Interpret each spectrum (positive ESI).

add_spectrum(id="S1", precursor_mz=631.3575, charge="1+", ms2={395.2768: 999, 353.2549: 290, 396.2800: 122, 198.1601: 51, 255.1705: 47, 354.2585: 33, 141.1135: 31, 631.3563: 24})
Unknown. It comes off at 208 s.

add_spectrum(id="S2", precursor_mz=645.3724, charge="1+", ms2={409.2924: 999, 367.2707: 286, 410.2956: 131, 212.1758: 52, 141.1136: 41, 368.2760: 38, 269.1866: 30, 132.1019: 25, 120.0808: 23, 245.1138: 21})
Unknown. It comes off at 206 s.

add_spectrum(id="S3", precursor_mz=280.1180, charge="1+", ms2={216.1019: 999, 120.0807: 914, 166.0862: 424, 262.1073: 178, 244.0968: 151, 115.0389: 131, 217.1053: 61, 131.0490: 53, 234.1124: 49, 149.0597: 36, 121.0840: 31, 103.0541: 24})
Likely formula C14H17NO5 ([M+H]+, ion C14H18NO5+). Class: Carboxylic acids and derivatives. Confidence 1.00. It comes off at 198 s.
Chance of each structure for C14H17NO5 [M+H]+: 5-[[(1S)-1-carboxy-2-phenylethyl]amino]-5-oxopentanoic acid, O=C(O)CCCC(=O)NC(Cc1ccccc1)C(=O)O: 14%; CC(CC(=O)NC(Cc1ccccc1)C(=O)O)C(=O)O (in silico): 4%; CC(CC(=O)O)C(=O)NC(Cc1ccccc1)C(=O)O (in silico): 4%; not listed: 78%
Annotated peaks: 262.1073 = C14H16NO4+ (H2O lost); 244.0968 = C14H14NO3+ (2 H2O lost); 234.1124 = C13H16NO3+ (CH2O2 lost); 216.1019 = C13H14NO2+ (CH2O2 + H2O lost); 166.0862 = C9H12NO2+; 131.0490 = C9H7O+; 115.0389 = C5H7O3+

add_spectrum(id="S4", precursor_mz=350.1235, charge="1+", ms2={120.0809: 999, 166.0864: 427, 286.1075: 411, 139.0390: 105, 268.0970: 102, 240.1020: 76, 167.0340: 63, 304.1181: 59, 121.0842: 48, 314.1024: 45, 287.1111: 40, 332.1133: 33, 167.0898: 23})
Likely formula C17H19NO7 ([M+H]+, ion C17H20NO7+). Class: Carboxylic acids and derivatives. Confidence 0.97. It comes off at 196 s.
Annotated peaks: 314.1024 = C17H16NO5+ (2 H2O lost); 304.1181 = C16H18NO5+ (CH2O2 lost); 286.1075 = C16H16NO4+ (CH2O2 + H2O lost); 268.0970 = C16H14NO3+ (CH6O4 lost); 240.1020 = C15H14NO2+; 167.0340 = C8H7O4+; 166.0864 = C9H12NO2+; 139.0390 = C7H7O3+

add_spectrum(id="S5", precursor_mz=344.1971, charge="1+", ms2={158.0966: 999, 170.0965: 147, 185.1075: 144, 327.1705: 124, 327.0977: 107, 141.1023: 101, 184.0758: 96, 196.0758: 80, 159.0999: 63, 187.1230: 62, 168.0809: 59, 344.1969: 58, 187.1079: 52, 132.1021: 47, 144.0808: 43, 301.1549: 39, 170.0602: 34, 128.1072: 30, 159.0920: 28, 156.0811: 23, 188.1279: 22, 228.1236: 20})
Likely formula C19H25N3O3 ([M+H]+, ion C19H26N3O3+). Class: Carboxylic acids and derivatives. Confidence 0.99. It comes off at 209 s.
Chance of each structure for C19H25N3O3 [M+H]+: CCC(C)C(NC(=O)C1Cc2c([nH]c3ccccc23)C(C)N1)C(=O)O (in silico): 11%; CC(C)CC(NC(=O)C1Cc2c([nH]c3ccccc23)C(C)N1)C(=O)O (in silico): 3%; not listed: 86%
Annotated peaks: 344.1969 = C19H26N3O3+ precursor; 327.1705 = C19H23N2O3+ (NH3 lost); 196.0758 = C13H10NO+; 187.1230 = C12H15N2+; 187.1079 = C8H15N2O3+; 185.1075 = C12H13N2+; 184.0758 = C12H10NO+; 170.0965 = C12H12N+; 168.0809 = C12H10N+; 158.0966 = C11H12N+; 144.0808 = C10H10N+; 141.1023 = C7H13N2O+; 132.1021 = C6H14NO2+

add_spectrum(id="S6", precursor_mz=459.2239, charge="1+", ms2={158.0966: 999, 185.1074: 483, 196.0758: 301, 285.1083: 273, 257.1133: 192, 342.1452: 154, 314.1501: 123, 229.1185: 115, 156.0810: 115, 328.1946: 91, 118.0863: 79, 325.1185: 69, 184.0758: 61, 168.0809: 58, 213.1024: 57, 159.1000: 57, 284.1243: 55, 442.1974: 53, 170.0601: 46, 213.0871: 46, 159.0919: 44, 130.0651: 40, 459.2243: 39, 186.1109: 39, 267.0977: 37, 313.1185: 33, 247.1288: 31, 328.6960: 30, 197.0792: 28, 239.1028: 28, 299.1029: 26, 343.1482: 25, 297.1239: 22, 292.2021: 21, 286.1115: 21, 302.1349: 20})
Likely formula C23H30N4O6 ([M+H]+, ion C23H31N4O6+). Class: Carboxylic acids and derivatives. Confidence 1.00. It comes off at 196 s.
Annotated peaks: 459.2243 = C23H31N4O6+ precursor; 442.1974 = C23H28N3O6+ (NH3 lost); 342.1452 = C18H20N3O4+; 325.1185 = C18H17N2O4+; 314.1501 = C17H20N3O3+; 285.1083 = C12H17N2O6+; 284.1243 = C12H18N3O5+; 257.1133 = C11H17N2O5+; 229.1185 = C10H17N2O4+; 213.1024 = C13H13N2O+; 213.0871 = C9H13N2O4+; 196.0758 = C13H10NO+; 185.1074 = C12H13N2+; 184.0758 = C12H10NO+; 170.0601 = C11H8NO+; 168.0809 = C12H10N+; 159.0919 = C10H11N2+; 158.0966 = C11H12N+; 156.0810 = C11H10N+; 130.0651 = C9H8N+; 118.0863 = C5H12NO2+

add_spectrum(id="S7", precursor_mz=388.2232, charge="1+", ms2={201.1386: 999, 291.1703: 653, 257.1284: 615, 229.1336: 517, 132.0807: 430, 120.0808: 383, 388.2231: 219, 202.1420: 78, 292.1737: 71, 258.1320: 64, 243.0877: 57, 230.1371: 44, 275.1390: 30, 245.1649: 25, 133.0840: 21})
Likely formula C21H29N3O4 ([M+H]+, ion C21H30N3O4+). Class: Carboxylic acids and derivatives. Confidence 0.87. It comes off at 201 s.
Annotated peaks: 388.2231 = C21H30N3O4+ precursor; 291.1703 = C16H23N2O3+ (C5H7NO lost); 257.1284 = C15H17N2O2+; 229.1336 = C14H17N2O+; 201.1386 = C13H17N2+; 132.0807 = C9H10N+

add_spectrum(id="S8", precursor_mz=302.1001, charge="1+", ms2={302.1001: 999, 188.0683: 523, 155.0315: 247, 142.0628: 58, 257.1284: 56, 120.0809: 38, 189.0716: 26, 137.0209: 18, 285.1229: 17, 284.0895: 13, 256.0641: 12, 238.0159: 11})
Likely formula C14H17NO5 ([M+Na]+, ion C14H17NNaO5+). Confidence 0.99. It comes off at 199 s.
Chance of each structure for C14H17NO5 [M+Na]+: 5-[[(1S)-1-carboxy-2-phenylethyl]amino]-5-oxopentanoic acid, O=C(O)CCCC(=O)NC(Cc1ccccc1)C(=O)O: 18%; not listed: 82%
Annotated peaks: 302.1001 = C14H17NNaO5+ precursor; 188.0683 = C9H11NNaO2+; 155.0315 = C5H8NaO4+; 142.0628 = C8H9NNa+

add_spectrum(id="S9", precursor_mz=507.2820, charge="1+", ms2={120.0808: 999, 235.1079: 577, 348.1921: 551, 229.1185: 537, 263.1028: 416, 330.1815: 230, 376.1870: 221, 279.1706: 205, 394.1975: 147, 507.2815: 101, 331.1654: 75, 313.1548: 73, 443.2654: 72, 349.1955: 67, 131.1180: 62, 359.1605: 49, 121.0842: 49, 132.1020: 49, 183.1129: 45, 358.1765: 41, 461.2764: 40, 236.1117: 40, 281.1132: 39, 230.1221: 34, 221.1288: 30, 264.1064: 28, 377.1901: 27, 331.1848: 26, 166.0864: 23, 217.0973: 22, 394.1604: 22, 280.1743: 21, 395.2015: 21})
Likely formula C25H38N4O7 ([M+H]+, ion C25H39N4O7+). Class: Polypeptides. Confidence 1.00. It comes off at 212 s.
Annotated peaks: 507.2815 = C25H39N4O7+ precursor; 461.2764 = C24H37N4O5+ (CH2O2 lost); 443.2654 = C24H35N4O4+ (CH2O2 + H2O lost); 394.1975 = C19H28N3O6+; 376.1870 = C19H26N3O5+; 359.1605 = C19H23N2O5+; 358.1765 = C19H24N3O4+; 348.1921 = C18H26N3O4+; 331.1654 = C18H23N2O4+; 330.1815 = C18H24N3O3+; 313.1548 = C18H21N2O3+; 279.1706 = C15H23N2O3+; 263.1028 = C13H15N2O4+; 235.1079 = C12H15N2O3+; 229.1185 = C10H17N2O4+; 183.1129 = C9H15N2O2+; 132.1020 = C6H14NO2+; 131.1180 = C6H15N2O+

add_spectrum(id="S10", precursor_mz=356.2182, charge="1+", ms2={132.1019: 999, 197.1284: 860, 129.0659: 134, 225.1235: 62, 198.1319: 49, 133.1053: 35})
Likely formula C17H29N3O5 ([M+H]+, ion C17H30N3O5+). Confidence 0.91. It comes off at 198 s.
Annotated peaks: 225.1235 = C11H17N2O3+; 197.1284 = C10H17N2O2+; 132.1019 = C6H14NO2+; 129.0659 = C5H9N2O2+

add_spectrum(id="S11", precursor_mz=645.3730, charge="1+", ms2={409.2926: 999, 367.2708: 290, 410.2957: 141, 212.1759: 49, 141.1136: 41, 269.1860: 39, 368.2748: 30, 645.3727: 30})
Unassigned. It comes off at 213 s.

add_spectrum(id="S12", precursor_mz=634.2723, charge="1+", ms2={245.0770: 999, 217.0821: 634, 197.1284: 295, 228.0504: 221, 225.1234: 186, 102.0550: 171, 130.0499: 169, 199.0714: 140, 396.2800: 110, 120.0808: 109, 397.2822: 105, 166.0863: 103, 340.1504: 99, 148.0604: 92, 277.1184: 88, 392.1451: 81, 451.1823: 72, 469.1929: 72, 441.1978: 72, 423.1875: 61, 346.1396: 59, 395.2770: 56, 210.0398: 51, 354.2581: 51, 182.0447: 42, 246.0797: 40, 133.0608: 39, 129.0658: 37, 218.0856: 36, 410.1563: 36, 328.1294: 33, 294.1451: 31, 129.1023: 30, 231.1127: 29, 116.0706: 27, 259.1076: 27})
Likely formula C29H39N5O11 ([M+H]+, ion C29H40N5O11+). Class: Polypeptides. Confidence 0.98. It comes off at 201 s.
Annotated peaks: 469.1929 = C20H29N4O9+; 451.1823 = C20H27N4O8+; 441.1978 = C19H29N4O8+; 392.1451 = C18H22N3O7+; 346.1396 = C17H20N3O5+; 340.1504 = C15H22N3O6+; 277.1184 = C14H17N2O4+; 245.0770 = C9H13N2O6+; 228.0504 = C9H10NO6+; 225.1234 = C11H17N2O3+; 217.0821 = C8H13N2O5+; 210.0398 = C9H8NO5+; 199.0714 = C8H11N2O4+; 197.1284 = C10H17N2O2+; 182.0447 = C8H8NO4+; 166.0863 = C9H12NO2+; 148.0604 = C5H10NO4+; 130.0499 = C5H8NO3+; 102.0550 = C4H8NO2+

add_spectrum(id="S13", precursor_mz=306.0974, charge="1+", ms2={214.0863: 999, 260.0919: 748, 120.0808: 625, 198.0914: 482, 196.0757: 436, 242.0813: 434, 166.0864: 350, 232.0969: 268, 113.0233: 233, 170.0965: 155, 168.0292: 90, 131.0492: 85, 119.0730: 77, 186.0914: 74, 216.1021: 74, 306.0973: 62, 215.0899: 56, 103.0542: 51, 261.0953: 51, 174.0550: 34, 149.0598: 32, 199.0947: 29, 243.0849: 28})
Likely formula C15H15NO6 ([M+H]+, ion C15H16NO6+). Class: Carboxylic acids and derivatives. Confidence 0.92. It comes off at 205 s.
Annotated peaks: 306.0973 = C15H16NO6+ precursor; 260.0919 = C14H14NO4+ (CH2O2 lost); 242.0813 = C14H12NO3+ (CH2O2 + H2O lost); 232.0969 = C13H14NO3+ (C2H2O3 lost); 216.1021 = C13H14NO2+ (C2H2O4 lost); 214.0863 = C13H12NO2+ (C2H4O4 lost); 198.0914 = C13H12NO+; 196.0757 = C13H10NO+; 186.0914 = C12H12NO+; 170.0965 = C12H12N+; 168.0292 = C7H6NO4+; 166.0864 = C9H12NO2+; 131.0492 = C9H7O+; 113.0233 = C5H5O3+; 103.0542 = C8H7+

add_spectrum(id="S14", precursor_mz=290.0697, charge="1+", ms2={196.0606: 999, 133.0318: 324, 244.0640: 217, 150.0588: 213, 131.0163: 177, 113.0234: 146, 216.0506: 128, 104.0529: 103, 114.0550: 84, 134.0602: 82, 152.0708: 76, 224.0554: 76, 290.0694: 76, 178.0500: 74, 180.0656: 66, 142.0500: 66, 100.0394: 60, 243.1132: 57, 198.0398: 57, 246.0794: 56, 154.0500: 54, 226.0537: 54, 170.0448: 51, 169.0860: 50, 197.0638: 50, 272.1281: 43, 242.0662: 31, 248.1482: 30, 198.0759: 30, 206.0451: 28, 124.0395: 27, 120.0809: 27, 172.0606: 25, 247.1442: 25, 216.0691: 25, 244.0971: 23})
Likely formula C11H15NO6S ([M+H]+, ion C11H16NO6S+). Confidence 0.88. It comes off at 203 s.
Annotated peaks: 290.0694 = C11H16NO6S+ precursor; 246.0794 = C10H16NO4S+ (CO2 lost); 244.0640 = C10H14NO4S+ (CH2O2 lost); 226.0537 = C10H12NO3S+ (CH2O2 + H2O lost); 224.0554 = C10H10NO5+ (CH6OS lost); 216.0506 = C8H10NO6+ (C3H6S lost); 198.0398 = C8H8NO5+ (C3H8OS lost); 196.0606 = C9H10NO4+ (C2H6O2S lost); 180.0656 = C9H10NO3+; 178.0500 = C9H8NO3+; 170.0448 = C7H8NO4+; 169.0860 = C9H13O3+; 154.0500 = C7H8NO3+; 152.0708 = C8H10NO2+; 150.0588 = C5H12NO2S+; 142.0500 = C6H8NO3+; 134.0602 = C8H8NO+; 133.0318 = C5H9O2S+; 131.0163 = C5H7O2S+; 114.0550 = C5H8NO2+; 113.0234 = C5H5O3+; 104.0529 = C4H10NS+; 100.0394 = C4H6NO2+

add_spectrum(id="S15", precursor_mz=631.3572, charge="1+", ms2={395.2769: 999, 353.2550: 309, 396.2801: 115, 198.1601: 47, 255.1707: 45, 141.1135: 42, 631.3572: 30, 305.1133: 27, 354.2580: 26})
Unassigned. It comes off at 202 s.

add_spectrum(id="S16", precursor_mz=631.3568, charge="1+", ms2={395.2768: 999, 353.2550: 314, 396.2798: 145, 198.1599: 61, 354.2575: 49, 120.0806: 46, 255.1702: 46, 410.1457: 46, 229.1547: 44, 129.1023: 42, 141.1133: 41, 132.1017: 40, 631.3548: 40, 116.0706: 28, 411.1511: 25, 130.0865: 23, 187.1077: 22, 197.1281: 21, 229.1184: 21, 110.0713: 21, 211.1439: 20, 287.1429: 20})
Unassigned. It comes off at 197 s.

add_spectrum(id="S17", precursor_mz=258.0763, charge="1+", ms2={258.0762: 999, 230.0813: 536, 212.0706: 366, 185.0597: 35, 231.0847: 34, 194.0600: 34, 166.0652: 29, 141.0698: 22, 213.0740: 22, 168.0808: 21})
Likely formula C14H11NO4 ([M+H]+, ion C14H12NO4+). Confidence 1.00. It comes off at 196 s.
Annotated peaks: 258.0762 = C14H12NO4+ precursor; 230.0813 = C13H12NO3+ (CO lost); 212.0706 = C13H10NO2+ (CH2O2 lost); 194.0600 = C13H8NO+ (CH2O2 + H2O lost); 185.0597 = C12H9O2+ (C2H3NO2 lost); 166.0652 = C12H8N+ (C2H4O4 lost); 141.0698 = C11H9+

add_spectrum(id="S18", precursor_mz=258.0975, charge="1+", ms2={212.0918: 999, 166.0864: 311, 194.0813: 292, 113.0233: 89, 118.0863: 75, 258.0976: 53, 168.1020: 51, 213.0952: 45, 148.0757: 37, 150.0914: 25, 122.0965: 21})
Likely formula C11H15NO6 ([M+H]+, ion C11H16NO6+). Confidence 0.94. It comes off at 210 s.
Annotated peaks: 258.0976 = C11H16NO6+ precursor; 212.0918 = C10H14NO4+ (CH2O2 lost); 194.0813 = C10H12NO3+ (CH2O2 + H2O lost); 168.1020 = C9H14NO2+ (C2H2O4 lost); 166.0864 = C9H12NO2+ (C2H4O4 lost); 118.0863 = C5H12NO2+; 113.0233 = C5H5O3+

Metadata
Species: Kitasatospora sp. OK780
MS platform: Q Exactive
Run details: method: C18 reverse phase, positive mode, Q Exactive; extract: methanol-water (1:1); material: culture supernatant; medium: R2A; strain: Kitasatospora sp. OK780
Study: Populus trees 153 microbial isolates
